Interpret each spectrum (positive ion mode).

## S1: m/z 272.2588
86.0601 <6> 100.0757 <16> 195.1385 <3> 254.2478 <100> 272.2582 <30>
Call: Likely formula C16H33NO2 ([M+H]+, ion C16H34NO2+). RT 4.5 min.
Candidates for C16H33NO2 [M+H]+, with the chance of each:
CCCCCCCCCCCCN1CCOC(O)C1 (in silico): 0.11
something else: 0.89
Fragment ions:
86.0601: C4H8NO+
100.0757: C5H10NO+
254.2478: C16H32NO+ (loss of H2O)
272.2582: C16H34NO2+ precursor

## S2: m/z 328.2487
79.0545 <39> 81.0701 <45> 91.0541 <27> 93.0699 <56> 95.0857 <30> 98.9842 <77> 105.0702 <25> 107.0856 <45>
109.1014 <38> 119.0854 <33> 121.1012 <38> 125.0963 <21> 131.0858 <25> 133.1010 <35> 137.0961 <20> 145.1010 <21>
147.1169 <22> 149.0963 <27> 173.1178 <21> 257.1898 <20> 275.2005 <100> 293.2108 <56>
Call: Likely formula C18H30O4 ([M+NH4]+, ion C18H34NO4+). RT 4.6 min.
Fragment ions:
79.0545: C6H7+
81.0701: C6H9+
91.0541: C7H7+
93.0699: C7H9+
95.0857: C7H11+
105.0702: C8H9+
107.0856: C8H11+
109.1014: C8H13+
119.0854: C9H11+
121.1012: C9H13+
125.0963: C8H13O+
131.0858: C10H11+
133.1010: C10H13+
137.0961: C9H13O+
145.1010: C11H13+
147.1169: C11H15+
149.0963: C10H13O+
173.1178: C9H17O3+
257.1898: C18H25O+ (loss of H9NO3)
275.2005: C18H27O2+ (loss of 2 H2O + NH3)
293.2108: C18H29O3+ (loss of H2O + NH3)

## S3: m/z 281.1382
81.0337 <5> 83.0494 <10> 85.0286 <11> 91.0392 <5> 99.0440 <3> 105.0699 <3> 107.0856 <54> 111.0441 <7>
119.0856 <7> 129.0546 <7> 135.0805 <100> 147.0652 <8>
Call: Composition C15H21O5+; not identified further. RT 4.8 min.
Candidates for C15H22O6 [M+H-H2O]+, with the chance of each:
Cc1ccc(C2OC(CO)C(O)C(C(O)CO)O2)cc1C: 0.09
Cc1ccc(C2OCC(O)C(C(O)C(O)CO)O2)c(C)c1: 0.05
something else: 0.86
Fragment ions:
81.0337: C5H5O+
83.0494: C5H7O+
85.0286: C4H5O2+
91.0392: C3H7O3+
107.0856: C8H11+
111.0441: C6H7O2+
119.0856: C9H11+
129.0546: C6H9O3+
135.0805: C9H11O+
147.0652: C6H11O4+

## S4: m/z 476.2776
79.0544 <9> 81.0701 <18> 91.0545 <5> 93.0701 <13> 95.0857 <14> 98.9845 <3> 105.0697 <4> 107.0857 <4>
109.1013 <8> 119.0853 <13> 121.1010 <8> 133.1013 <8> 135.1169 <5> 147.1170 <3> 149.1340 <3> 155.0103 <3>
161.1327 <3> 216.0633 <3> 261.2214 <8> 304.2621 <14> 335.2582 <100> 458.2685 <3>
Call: Level 3: LPE 18:3 | C23H42NO7P | [M+H]+. Double-bond position and branching are not determined. RT 4.9 min.
Fragment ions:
79.0544: C6H7+
81.0701: C6H9+
91.0545: C7H7+
93.0701: C7H9+
95.0857: C7H11+
105.0697: C8H9+
109.1013: C8H13+
119.0853: C9H11+
121.1010: C9H13+
133.1013: C10H13+
135.1169: C10H15+
261.2214: C18H29O+
335.2582: C21H35O3+

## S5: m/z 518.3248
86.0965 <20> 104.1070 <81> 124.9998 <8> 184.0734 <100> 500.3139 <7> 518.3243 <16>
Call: lysophosphatidylcholine; LPC 18:3; C26H48NO7P; [M+H]+. The chain is known only by its carbons and double bonds. RT 4.9 min.
Fragment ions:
86.0965: C5H12N+
104.1070: C5H14NO+
124.9998: C2H6O4P+
184.0734: C5H15NO4P+
500.3139: C26H47NO6P+ (loss of H2O)
518.3243: C26H49NO7P+ precursor

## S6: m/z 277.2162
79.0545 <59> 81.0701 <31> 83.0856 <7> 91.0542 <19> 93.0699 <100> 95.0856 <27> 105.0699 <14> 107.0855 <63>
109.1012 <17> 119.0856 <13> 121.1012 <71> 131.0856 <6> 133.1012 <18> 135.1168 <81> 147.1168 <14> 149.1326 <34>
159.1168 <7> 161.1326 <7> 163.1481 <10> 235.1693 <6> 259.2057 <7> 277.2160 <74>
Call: Composition C18H29O2+; not identified further. RT 5.1 min.
Fragment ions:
79.0545: C6H7+
81.0701: C6H9+
83.0856: C6H11+
91.0542: C7H7+
93.0699: C7H9+
95.0856: C7H11+
105.0699: C8H9+
107.0855: C8H11+
109.1012: C8H13+
119.0856: C9H11+
121.1012: C9H13+
131.0856: C10H11+
133.1012: C10H13+
135.1168: C10H15+
147.1168: C11H15+
149.1326: C11H17+
159.1168: C12H15+
161.1326: C12H17+
163.1481: C12H19+
235.1693: C15H23O2+ (loss of C3H6)
259.2057: C18H27O+ (loss of H2O)
277.2160: C18H29O2+ precursor

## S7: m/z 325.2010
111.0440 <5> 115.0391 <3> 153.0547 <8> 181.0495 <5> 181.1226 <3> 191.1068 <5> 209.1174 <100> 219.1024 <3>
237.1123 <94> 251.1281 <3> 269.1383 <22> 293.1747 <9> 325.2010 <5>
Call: Ion formula probably C18H29O5+. RT 5.1 min.
Fragment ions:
111.0440: C6H7O2+
153.0547: C8H9O3+
181.0495: C9H9O4+
191.1068: C12H15O2+
209.1174: C12H17O3+
237.1123: C13H17O4+ (loss of C5H12O)
269.1383: C14H21O5+ (loss of C4H8)
293.1747: C17H25O4+ (loss of CH4O)
325.2010: C18H29O5+ precursor

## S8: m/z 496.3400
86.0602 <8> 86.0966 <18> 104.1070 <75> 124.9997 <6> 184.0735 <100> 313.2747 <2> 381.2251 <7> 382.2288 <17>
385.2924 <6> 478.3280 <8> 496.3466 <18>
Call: Fragments are those of a lysophosphatidylcholine. Mass fits LPC 16:0, C24H50NO7P, as [M+H]+. RT 5.1 min.
Fragment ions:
86.0602: C4H8NO+
86.0966: C5H12N+
104.1070: C5H14NO+
124.9997: C2H6O4P+
184.0735: C5H15NO4P+
478.3280: C24H49NO6P+ (loss of H2O)

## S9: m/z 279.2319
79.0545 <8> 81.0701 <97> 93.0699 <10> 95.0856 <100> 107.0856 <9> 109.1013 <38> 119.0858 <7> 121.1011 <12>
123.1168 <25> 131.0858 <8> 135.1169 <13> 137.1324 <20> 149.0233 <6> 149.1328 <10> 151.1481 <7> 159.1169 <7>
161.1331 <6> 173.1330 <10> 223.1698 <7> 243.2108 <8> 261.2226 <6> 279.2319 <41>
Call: Lipid FA 18:3 (C18H30O2, [M+H]+), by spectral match. RT 5.2 min.
Fragment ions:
79.0545: C6H7+
81.0701: C6H9+
93.0699: C7H9+
95.0856: C7H11+
107.0856: C8H11+
109.1013: C8H13+
119.0858: C9H11+
121.1011: C9H13+
123.1168: C9H15+
131.0858: C10H11+
135.1169: C10H15+
137.1324: C10H17+
149.1328: C11H17+
151.1481: C11H19+
161.1331: C12H17+
223.1698: C14H23O2+ (loss of C4H8)
243.2108: C18H27+ (loss of 2 H2O)
279.2319: C18H31O2+ precursor

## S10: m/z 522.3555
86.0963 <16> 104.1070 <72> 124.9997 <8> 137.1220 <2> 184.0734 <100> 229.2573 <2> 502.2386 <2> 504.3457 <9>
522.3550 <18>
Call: [M+H]+ of LPC 18:1, C26H52NO7P (rule-based lipid annotation). RT 5.2 min.
Fragment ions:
86.0963: C5H12N+
104.1070: C5H14NO+
124.9997: C2H6O4P+
184.0734: C5H15NO4P+
504.3457: C26H51NO6P+ (loss of H2O)
522.3550: C26H53NO7P+ precursor

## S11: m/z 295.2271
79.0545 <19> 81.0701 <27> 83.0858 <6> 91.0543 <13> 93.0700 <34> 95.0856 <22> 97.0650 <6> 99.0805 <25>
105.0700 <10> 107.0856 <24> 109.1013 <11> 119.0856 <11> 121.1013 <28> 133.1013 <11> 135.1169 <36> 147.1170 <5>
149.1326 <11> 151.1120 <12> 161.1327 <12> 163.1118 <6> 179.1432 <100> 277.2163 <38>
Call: C18H30O3, seen as [M+H]+: FA 18:3;O. RT 5.2 min.
Fragment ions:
79.0545: C6H7+
81.0701: C6H9+
83.0858: C6H11+
91.0543: C7H7+
93.0700: C7H9+
95.0856: C7H11+
97.0650: C6H9O+
99.0805: C6H11O+
105.0700: C8H9+
107.0856: C8H11+
109.1013: C8H13+
119.0856: C9H11+
121.1013: C9H13+
133.1013: C10H13+
135.1169: C10H15+
147.1170: C11H15+
149.1326: C11H17+
151.1120: C10H15O+
161.1327: C12H17+
163.1118: C11H15O+
179.1432: C12H19O+
277.2163: C18H29O2+ (loss of H2O)

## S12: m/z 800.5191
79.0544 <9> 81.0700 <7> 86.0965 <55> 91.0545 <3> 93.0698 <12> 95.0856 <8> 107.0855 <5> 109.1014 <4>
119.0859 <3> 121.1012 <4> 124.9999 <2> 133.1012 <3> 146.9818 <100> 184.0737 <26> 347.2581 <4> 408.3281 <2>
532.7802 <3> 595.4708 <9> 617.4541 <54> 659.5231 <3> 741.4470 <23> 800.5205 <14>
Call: Likely formula C44H76NO8P ([M+Na]+, ion C44H76NNaO8P+). Class: Glycerophospholipids. RT 5.2 min.
Fragment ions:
79.0544: C6H7+
81.0700: C6H9+
86.0965: C5H12N+
93.0698: C7H9+
95.0856: C7H11+
107.0855: C8H11+
121.1012: C9H13+
146.9818: C2H5NaO4P+
741.4470: C41H67NaO8P+ (loss of C3H9N)
800.5205: C44H76NNaO8P+ precursor

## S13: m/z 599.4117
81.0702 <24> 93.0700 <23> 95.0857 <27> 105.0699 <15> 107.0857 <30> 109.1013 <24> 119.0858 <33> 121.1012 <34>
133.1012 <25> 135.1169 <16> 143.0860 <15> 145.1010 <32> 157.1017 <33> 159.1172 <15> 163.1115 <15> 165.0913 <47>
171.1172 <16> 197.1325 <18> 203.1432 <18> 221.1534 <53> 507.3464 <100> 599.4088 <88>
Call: Composition C40H55O4+; not identified further. Class: Prenol lipids. RT 5.3 min.
Fragment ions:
81.0702: C6H9+
93.0700: C7H9+
95.0857: C7H11+
105.0699: C8H9+
107.0857: C8H11+
109.1013: C8H13+
119.0858: C9H11+
121.1012: C9H13+
133.1012: C10H13+
135.1169: C10H15+
143.0860: C11H11+
145.1010: C11H13+
157.1017: C12H13+
159.1172: C12H15+
163.1115: C11H15O+
165.0913: C10H13O2+
171.1172: C13H15+
197.1325: C15H17+
203.1432: C14H19O+
221.1534: C14H21O2+
507.3464: C33H47O4+ (loss of C7H8)
599.4088: C40H55O4+ precursor

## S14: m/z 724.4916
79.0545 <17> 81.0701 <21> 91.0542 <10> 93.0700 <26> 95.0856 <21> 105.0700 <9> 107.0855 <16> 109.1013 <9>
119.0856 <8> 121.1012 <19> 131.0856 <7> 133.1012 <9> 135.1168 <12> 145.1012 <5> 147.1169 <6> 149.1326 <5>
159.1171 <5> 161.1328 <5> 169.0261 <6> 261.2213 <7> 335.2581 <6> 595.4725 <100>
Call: Composition C38H72NNaO8P+; not identified further. Another ion of the same compound would help confirm this. RT 5.3 min.
Fragment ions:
79.0545: C6H7+
81.0701: C6H9+
91.0542: C7H7+
93.0700: C7H9+
95.0856: C7H11+
105.0700: C8H9+
107.0855: C8H11+
109.1013: C8H13+
119.0856: C9H11+
121.1012: C9H13+
131.0856: C10H11+
133.1012: C10H13+
135.1168: C10H15+
145.1012: C11H13+
147.1169: C11H15+
149.1326: C11H17+
159.1171: C12H15+
161.1328: C12H17+
261.2213: C18H29O+
335.2581: C21H35O3+

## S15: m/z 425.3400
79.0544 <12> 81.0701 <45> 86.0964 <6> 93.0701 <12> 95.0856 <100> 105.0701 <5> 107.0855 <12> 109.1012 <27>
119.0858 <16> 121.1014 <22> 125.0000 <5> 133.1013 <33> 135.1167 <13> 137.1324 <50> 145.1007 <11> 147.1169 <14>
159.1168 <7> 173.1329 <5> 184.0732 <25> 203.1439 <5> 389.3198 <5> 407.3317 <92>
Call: Composition C29H45O2+; not identified further. Class: Steroids and steroid derivatives. RT 5.4 min.
Fragment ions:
79.0544: C6H7+
81.0701: C6H9+
93.0701: C7H9+
95.0856: C7H11+
105.0701: C8H9+
107.0855: C8H11+
109.1012: C8H13+
119.0858: C9H11+
121.1014: C9H13+
133.1013: C10H13+
135.1167: C10H15+
137.1324: C10H17+
145.1007: C11H13+
147.1169: C11H15+
159.1168: C12H15+
173.1329: C13H17+
203.1439: C14H19O+
389.3198: C29H41+ (loss of 2 H2O)
407.3317: C29H43O+ (loss of H2O)

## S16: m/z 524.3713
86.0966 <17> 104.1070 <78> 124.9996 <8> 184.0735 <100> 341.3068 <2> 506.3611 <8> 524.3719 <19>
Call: lysophosphatidylcholine; LPC 18:0; C26H54NO7P; [M+H]+. The spectrum gives chain length, not branching or attachment site. RT 5.4 min.
Fragment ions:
86.0966: C5H12N+
104.1070: C5H14NO+
124.9996: C2H6O4P+
184.0735: C5H15NO4P+
506.3611: C26H53NO6P+ (loss of H2O)
524.3719: C26H55NO7P+ precursor

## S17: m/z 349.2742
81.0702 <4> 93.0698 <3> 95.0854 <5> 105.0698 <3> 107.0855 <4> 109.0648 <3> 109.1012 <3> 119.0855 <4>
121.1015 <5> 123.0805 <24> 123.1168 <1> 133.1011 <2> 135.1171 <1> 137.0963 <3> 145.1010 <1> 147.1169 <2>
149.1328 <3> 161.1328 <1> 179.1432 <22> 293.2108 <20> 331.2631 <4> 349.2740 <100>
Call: Likely formula C22H36O3 ([M+H]+, ion C22H37O3+). RT 5.4 min.
Candidates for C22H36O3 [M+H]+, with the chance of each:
12,15-Epoxy-13,14-dimethyleicosa-10,12,14-trienoic acid, CCCCCc1oc(C=CCCCCCCCCC(=O)O)c(C)c1C: 0.38
something else: 0.62
Fragment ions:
81.0702: C6H9+
93.0698: C7H9+
95.0854: C7H11+
105.0698: C8H9+
107.0855: C8H11+
109.0648: C7H9O+
109.1012: C8H13+
119.0855: C9H11+
121.1015: C9H13+
123.0805: C8H11O+
123.1168: C9H15+
133.1011: C10H13+
135.1171: C10H15+
137.0963: C9H13O+
145.1010: C11H13+
147.1169: C11H15+
149.1328: C11H17+
161.1328: C12H17+
179.1432: C12H19O+
293.2108: C18H29O3+ (loss of C4H8)
331.2631: C22H35O2+ (loss of H2O)
349.2740: C22H37O3+ precursor

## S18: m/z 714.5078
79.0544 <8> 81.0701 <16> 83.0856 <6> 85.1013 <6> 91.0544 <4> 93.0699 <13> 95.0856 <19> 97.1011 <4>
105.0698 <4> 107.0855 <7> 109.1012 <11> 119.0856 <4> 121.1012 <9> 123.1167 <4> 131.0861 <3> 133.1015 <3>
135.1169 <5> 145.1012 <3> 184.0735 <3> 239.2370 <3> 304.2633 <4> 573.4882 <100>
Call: Fragments are those of a phosphatidylethanolamine. Mass fits PE 34:3, C39H72NO8P, as [M+H]+. RT 5.4 min.
Fragment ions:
79.0544: C6H7+
81.0701: C6H9+
83.0856: C6H11+
85.1013: C6H13+
91.0544: C7H7+
93.0699: C7H9+
95.0856: C7H11+
105.0698: C8H9+
107.0855: C8H11+
109.1012: C8H13+
121.1012: C9H13+
123.1167: C9H15+
135.1169: C10H15+
304.2633: C20H34NO+
573.4882: C37H65O4+

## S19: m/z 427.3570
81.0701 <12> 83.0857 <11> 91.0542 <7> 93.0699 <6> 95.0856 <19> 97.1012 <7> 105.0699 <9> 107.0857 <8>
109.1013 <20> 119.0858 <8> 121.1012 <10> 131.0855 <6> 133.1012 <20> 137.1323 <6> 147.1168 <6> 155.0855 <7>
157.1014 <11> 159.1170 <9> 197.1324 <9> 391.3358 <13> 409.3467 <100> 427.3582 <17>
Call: Composition C29H47O2+; not identified further. Class: Steroids and steroid derivatives. RT 5.4 min.
Fragment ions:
81.0701: C6H9+
83.0857: C6H11+
91.0542: C7H7+
93.0699: C7H9+
95.0856: C7H11+
97.1012: C7H13+
105.0699: C8H9+
107.0857: C8H11+
109.1013: C8H13+
119.0858: C9H11+
121.1012: C9H13+
131.0855: C10H11+
133.1012: C10H13+
137.1323: C10H17+
147.1168: C11H15+
155.0855: C12H11+
157.1014: C12H13+
159.1170: C12H15+
197.1324: C15H17+
391.3358: C29H43+ (loss of 2 H2O)
409.3467: C29H45O+ (loss of H2O)
427.3582: C29H47O2+ precursor

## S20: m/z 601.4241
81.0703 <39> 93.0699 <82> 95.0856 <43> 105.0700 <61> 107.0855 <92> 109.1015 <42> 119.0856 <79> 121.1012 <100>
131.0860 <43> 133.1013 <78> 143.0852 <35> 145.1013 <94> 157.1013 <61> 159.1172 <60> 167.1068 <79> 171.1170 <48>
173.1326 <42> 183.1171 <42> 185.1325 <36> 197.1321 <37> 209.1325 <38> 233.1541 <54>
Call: Composition C40H57O4+; not identified further. Class: Prenol lipids. RT 5.5 min.
Fragment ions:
81.0703: C6H9+
93.0699: C7H9+
95.0856: C7H11+
105.0700: C8H9+
107.0855: C8H11+
109.1015: C8H13+
119.0856: C9H11+
121.1012: C9H13+
131.0860: C10H11+
133.1013: C10H13+
143.0852: C11H11+
145.1013: C11H13+
157.1013: C12H13+
159.1172: C12H15+
167.1068: C10H15O2+
171.1170: C13H15+
173.1326: C13H17+
183.1171: C14H15+
185.1325: C14H17+
197.1321: C15H17+
209.1325: C16H17+
233.1541: C15H21O2+

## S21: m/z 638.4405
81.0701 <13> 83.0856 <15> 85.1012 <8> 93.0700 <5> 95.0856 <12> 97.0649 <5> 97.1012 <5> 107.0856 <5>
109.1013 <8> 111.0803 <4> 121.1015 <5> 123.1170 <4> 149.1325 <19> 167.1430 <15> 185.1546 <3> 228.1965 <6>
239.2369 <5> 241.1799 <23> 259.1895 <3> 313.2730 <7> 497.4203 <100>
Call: Composition C32H65NO9P+; not identified further. Class: Glycerophospholipids. RT 5.5 min.
Fragment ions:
81.0701: C6H9+
83.0856: C6H11+
85.1012: C6H13+
93.0700: C7H9+
95.0856: C7H11+
97.0649: C6H9O+
97.1012: C7H13+
107.0856: C8H11+
109.1013: C8H13+
121.1015: C9H13+
149.1325: C11H17+
167.1430: C11H19O+
228.1965: C13H26NO2+
239.2369: C16H31O+
241.1799: C14H25O3+
313.2730: C19H37O3+
497.4203: C30H57O5+

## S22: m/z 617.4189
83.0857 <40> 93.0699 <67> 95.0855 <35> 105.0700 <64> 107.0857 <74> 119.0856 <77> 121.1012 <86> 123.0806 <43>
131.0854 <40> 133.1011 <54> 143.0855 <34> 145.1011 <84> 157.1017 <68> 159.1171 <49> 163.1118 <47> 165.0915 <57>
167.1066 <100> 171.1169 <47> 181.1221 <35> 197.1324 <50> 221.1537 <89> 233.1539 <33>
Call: Likely formula C40H56O5 ([M+H]+, ion C40H57O5+). RT 5.6 min.
Fragment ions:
83.0857: C6H11+
93.0699: C7H9+
95.0855: C7H11+
105.0700: C8H9+
107.0857: C8H11+
119.0856: C9H11+
121.1012: C9H13+
123.0806: C8H11O+
131.0854: C10H11+
133.1011: C10H13+
143.0855: C11H11+
145.1011: C11H13+
157.1017: C12H13+
159.1171: C12H15+
163.1118: C11H15O+
165.0915: C10H13O2+
167.1066: C10H15O2+
171.1169: C13H15+
181.1221: C11H17O2+
197.1324: C15H17+
221.1537: C14H21O2+
233.1539: C15H21O2+

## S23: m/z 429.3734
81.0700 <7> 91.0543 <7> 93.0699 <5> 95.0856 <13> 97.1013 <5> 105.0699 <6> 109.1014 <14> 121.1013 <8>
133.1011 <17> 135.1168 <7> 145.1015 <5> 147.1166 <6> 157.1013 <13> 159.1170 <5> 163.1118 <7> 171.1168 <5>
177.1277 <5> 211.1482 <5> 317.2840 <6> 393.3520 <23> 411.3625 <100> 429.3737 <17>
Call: Likely formula C29H48O2 ([M+H]+, ion C29H49O2+). Class: Steroids and steroid derivatives. RT 5.6 min.
Candidates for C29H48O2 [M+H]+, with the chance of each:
6alpha-hydroxystigmast-4-en-3-one, CCC(CCC(C)C1CCC2C3CC(O)C4=CC(=O)CCC4(C)C3CCC12C)C(C)C: 0.13
CCC(CCC(C)C1CCC2C3C(=O)C=C4CC(O)CCC4(C)C3CCC12C)C(C)C: 0.08
something else: 0.79
Fragment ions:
81.0700: C6H9+
91.0543: C7H7+
93.0699: C7H9+
95.0856: C7H11+
97.1013: C7H13+
105.0699: C8H9+
109.1014: C8H13+
121.1013: C9H13+
133.1011: C10H13+
135.1168: C10H15+
145.1015: C11H13+
147.1166: C11H15+
157.1013: C12H13+
159.1170: C12H15+
163.1118: C11H15O+
171.1168: C13H15+
177.1277: C12H17O+
211.1482: C16H19+
317.2840: C22H37O+
393.3520: C29H45+ (loss of 2 H2O)
411.3625: C29H47O+ (loss of H2O)
429.3737: C29H49O2+ precursor

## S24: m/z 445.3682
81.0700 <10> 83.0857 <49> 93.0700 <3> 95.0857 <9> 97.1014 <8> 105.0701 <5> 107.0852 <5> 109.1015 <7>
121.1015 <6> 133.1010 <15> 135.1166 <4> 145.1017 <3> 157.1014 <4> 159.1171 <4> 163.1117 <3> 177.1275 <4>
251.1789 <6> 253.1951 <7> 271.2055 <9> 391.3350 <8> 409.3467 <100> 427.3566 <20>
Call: Likely formula C29H48O3 ([M+H]+, ion C29H49O3+). RT 5.6 min.
Candidates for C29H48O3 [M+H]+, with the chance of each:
24-ethylcholesta-7,22E-diene-3beta,5alpha,6beta-triol, CCC(C=CC(C)C1CCC2C3=CC(O)C4(O)CC(O)CCC4(C)C3CCC21C)C(C)C: 0.18
C=C1C(=CC=C2CCCC3(C)C2CCC3C(C)CCCC(O)(CC)CC)CC(O)CC1O: 0.07
CCC(C=CC(C)C1CCC2C3CC(=O)C4CC(O)C(O)CC4(C)C3CCC12C)C(C)C: 0.06
CCC(C=CC(C)C1CCC2C3C(O)C=C4CC(O)CCC4(C)C3C(O)CC12C)C(C)C: 0.03
something else: 0.66
Fragment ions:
81.0700: C6H9+
83.0857: C6H11+
95.0857: C7H11+
97.1014: C7H13+
105.0701: C8H9+
107.0852: C8H11+
109.1015: C8H13+
121.1015: C9H13+
133.1010: C10H13+
157.1014: C12H13+
271.2055: C19H27O+
391.3350: C29H43+ (loss of 3 H2O)
409.3467: C29H45O+ (loss of 2 H2O)
427.3566: C29H47O2+ (loss of H2O)

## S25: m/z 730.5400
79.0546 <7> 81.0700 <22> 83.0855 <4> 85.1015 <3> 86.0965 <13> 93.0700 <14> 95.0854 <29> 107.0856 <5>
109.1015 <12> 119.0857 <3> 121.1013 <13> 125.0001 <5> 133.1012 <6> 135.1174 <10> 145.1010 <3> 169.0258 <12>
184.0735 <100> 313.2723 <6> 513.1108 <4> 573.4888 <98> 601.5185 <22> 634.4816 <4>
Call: Level 3: PC 32:2 | C40H76NO8P | [M+H]+. RT 5.7 min.
Fragment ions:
79.0546: C6H7+
81.0700: C6H9+
83.0855: C6H11+
86.0965: C5H12N+
93.0700: C7H9+
95.0854: C7H11+
107.0856: C8H11+
109.1015: C8H13+
121.1013: C9H13+
125.0001: C2H6O4P+
133.1012: C10H13+
135.1174: C10H15+
169.0258: C4H10O5P+
184.0735: C5H15NO4P+
573.4888: C37H65O4+
601.5185: C39H69O4+

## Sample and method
Species: Cucumis melo
Mass spectrometer: Q Exactive
Study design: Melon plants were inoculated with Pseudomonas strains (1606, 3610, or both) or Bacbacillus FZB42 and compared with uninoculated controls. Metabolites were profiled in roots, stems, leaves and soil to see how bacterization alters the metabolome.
Material: leaf 4
Treatment: Pseudomonas 1606
Study: bacterized plants
